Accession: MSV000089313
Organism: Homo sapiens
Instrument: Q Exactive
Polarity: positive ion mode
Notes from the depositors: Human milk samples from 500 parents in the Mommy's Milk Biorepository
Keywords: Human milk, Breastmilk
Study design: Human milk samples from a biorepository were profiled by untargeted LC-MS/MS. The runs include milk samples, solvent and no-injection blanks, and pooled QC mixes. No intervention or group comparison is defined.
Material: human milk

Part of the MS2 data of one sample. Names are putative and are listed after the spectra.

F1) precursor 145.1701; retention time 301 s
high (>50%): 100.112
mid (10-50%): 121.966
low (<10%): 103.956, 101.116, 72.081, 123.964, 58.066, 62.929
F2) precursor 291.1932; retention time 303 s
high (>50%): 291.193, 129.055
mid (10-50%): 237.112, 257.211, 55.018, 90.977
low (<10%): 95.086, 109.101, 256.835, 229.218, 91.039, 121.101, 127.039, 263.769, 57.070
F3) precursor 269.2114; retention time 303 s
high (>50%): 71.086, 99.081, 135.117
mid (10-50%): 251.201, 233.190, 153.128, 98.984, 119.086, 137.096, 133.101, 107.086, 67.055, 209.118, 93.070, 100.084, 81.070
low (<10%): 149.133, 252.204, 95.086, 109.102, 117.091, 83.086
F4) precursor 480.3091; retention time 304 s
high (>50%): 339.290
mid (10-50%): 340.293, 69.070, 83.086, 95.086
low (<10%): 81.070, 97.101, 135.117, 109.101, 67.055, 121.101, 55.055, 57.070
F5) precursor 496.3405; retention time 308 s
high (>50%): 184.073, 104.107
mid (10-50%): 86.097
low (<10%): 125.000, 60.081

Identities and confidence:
F1 (145.1701): C8H21N2+; most likely C8H20N2 as [M+H]+. No structure assigned. Likely class: Organonitrogen compounds. Estimated probability 0.91.
Ranked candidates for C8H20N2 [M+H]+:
- N,N'-diethylbutane-1,4-diamine, CCNCCCCNCC, p=0.32
- none of these, p=0.68
Assigned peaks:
- 58.066: C3H8N+ (loss of C5H13N)
- 72.081: C4H10N+ (loss of C4H11N)
- 100.112: C6H14N+ (loss of C2H7N)
F2 (291.1932): Composition C16H28NaO3+; not identified further. Another ion of the same compound would help confirm this. Estimated probability 0.95.
Assigned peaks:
- 55.018: C3H3O+
- 57.070: C4H9+
- 91.039: C3H7O3+
- 95.086: C7H11+ (loss of C9H17NaO3)
- 109.101: C8H13+ (loss of C8H15NaO3)
- 121.101: C9H13+ (loss of C7H15NaO3)
- 127.039: C6H7O3+ (loss of C10H21Na)
- 129.055: C6H9O3+ (loss of C10H19Na)
- 291.193: C16H28NaO3+ (precursor)
F3 (269.2114): Level 3: related to FA 18:2;O, with -C2H4 (-28.0313 Da). 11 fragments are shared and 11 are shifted. That gives C16H28O3 ([M+H]+). The formula is firmer than the structure.
Assigned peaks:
- 67.055: C5H7+
- 71.086: C5H11+ (loss of C11H18O3)
- 81.070: C6H9+ (loss of C10H20O3)
- 83.086: C6H11+ (loss of C10H18O3)
- 93.070: C7H9+ (loss of C9H20O3)
- 95.086: C7H11+ (loss of C9H18O3)
- 99.081: C6H11O+ (loss of C10H18O2)
- 107.086: C8H11+ (loss of C8H18O3)
- 109.102: C8H13+ (loss of C8H16O3)
- 119.086: C9H11+ (loss of C7H18O3)
- 133.101: C10H13+ (loss of C6H16O3)
- 135.117: C10H15+ (loss of C6H14O3)
- 137.096: C9H13O+ (loss of C7H16O2)
- 149.133: C11H17+ (loss of C5H12O3)
- 153.128: C10H17O+ (loss of C6H12O2)
- 233.190: C16H25O+ (loss of 2 H2O)
- 251.201: C16H27O2+ (loss of H2O)
F4 (480.3091): lysophosphatidylethanolamine; LPE 18:1; C23H46NO7P; [M+H]+.
Assigned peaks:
- 55.055: C4H7+
- 57.070: C4H9+
- 67.055: C5H7+
- 69.070: C5H9+
- 81.070: C6H9+
- 83.086: C6H11+
- 95.086: C7H11+
- 97.101: C7H13+
- 109.101: C8H13+
- 121.101: C9H13+
- 135.117: C10H15+
- 339.290: C21H39O3+ (loss of C2H8NO4P)
F5 (496.3405): LPC 16:0, C24H50NO7P, [M+H]+; lysophosphatidylcholine by its class-specific fragments.
Assigned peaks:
- 60.081: C3H10N+
- 86.097: C5H12N+
- 104.107: C5H14NO+
- 125.000: C2H6O4P+
- 184.073: C5H15NO4P+
